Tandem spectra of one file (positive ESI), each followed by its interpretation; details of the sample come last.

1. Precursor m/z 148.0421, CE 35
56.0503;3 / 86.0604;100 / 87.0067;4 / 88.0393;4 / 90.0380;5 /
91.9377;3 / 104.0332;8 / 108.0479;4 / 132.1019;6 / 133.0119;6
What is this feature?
Fragments: 90.0380 C3H8NS+, 86.0604 C4H8NO+. Composition C5H10NO2S+; not identified further. Observed at 2.8 min.

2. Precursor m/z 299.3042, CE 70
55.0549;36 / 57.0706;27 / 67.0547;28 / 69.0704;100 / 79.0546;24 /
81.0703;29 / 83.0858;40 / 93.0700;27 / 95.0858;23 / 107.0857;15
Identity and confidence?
Composition C18H39N2O+; not identified further. This ion alone may not settle the call. Observed at 2.8 min.

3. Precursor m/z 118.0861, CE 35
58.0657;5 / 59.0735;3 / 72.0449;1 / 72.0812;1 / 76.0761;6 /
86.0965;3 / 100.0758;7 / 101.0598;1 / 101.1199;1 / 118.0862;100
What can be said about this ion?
Main product ions: 101.0598 C5H9O2+, 100.0758 C5H10NO+, 76.0761 C3H10NO+, 72.0812 C4H10N+, 72.0449 C3H6NO+, 58.0657 C3H8N+. Composition C5H12NO2+; not identified further. Likely class: Carboxylic acids and derivatives. Observed at 2.9 min.

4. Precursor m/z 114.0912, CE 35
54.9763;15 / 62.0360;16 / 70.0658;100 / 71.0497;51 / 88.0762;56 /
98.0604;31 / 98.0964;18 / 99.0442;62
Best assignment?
Main product ions: 98.0604 C5H8NO+, 88.0762 C4H10NO+, 71.0497 C4H7O+, 70.0658 C4H8N+. Composition C6H12NO+; not identified further. Observed at 3.0 min.

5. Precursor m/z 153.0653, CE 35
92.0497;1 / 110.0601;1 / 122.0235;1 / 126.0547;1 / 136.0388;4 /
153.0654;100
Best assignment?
Main product ions: 136.0388 C7H6NO2+, 126.0547 C6H8NO2+. [M+H]+ of C7H8N2O2: N1-Methyl-2-pyridone-5-carboxamide, Cn1cc(C(N)=O)ccc1=O. Likely class: Pyridines and derivatives. Observed at 3.0 min.
Ranked candidates for C7H8N2O2 [M+H]+: N1-Methyl-2-pyridone-5-carboxamide, Cn1cc(C(N)=O)ccc1=O: 94%; not listed: 6%

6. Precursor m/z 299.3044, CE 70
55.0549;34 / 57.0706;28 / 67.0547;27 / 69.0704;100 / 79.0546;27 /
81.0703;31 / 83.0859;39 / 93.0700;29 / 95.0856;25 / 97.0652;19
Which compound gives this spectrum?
Composition C18H39N2O+; not identified further. This ion alone may not settle the call. Observed at 3.2 min.

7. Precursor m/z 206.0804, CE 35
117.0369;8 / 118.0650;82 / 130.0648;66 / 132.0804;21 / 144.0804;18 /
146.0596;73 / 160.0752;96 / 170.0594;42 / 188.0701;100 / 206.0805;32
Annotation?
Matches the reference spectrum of Indolelactic acid. Formula C11H11NO3, ion [M+H]+, structure O=C(O)C(O)Cc1c[nH]c2ccccc12. Compound class: Organoheterocyclic compounds > Indoles and derivatives. Observed at 3.3 min.

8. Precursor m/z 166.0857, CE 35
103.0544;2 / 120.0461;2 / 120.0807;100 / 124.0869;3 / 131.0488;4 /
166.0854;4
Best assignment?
Losses: CH2O2 (formic acid (or H2O + CO)) to 120.0807. Diagnostic: 120.0807 phenylalanine immonium. Neutral formula C9H11NO2 ([M+H]+); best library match Phenylalanine, SMILES C(c1ccccc1)C(N)C(=O)O. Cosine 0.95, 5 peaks. Observed at 3.4 min.

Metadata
Source: Mus musculus
Mass spectrometer: Thermo Q Exactive Orbitrap
Preparation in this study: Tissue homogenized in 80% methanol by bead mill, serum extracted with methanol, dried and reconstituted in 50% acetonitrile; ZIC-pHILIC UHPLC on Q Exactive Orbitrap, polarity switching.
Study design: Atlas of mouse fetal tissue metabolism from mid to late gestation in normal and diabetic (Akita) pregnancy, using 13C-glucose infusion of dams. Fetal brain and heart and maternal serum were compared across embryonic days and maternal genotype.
Genotype: Akita diabetic dam
Time: embryonic day 15
Material: maternal serum
Health: diabetic pregnancy (hyperglycemic)
Treatment: 13C-glucose infusion of dam for 3 hours
Project: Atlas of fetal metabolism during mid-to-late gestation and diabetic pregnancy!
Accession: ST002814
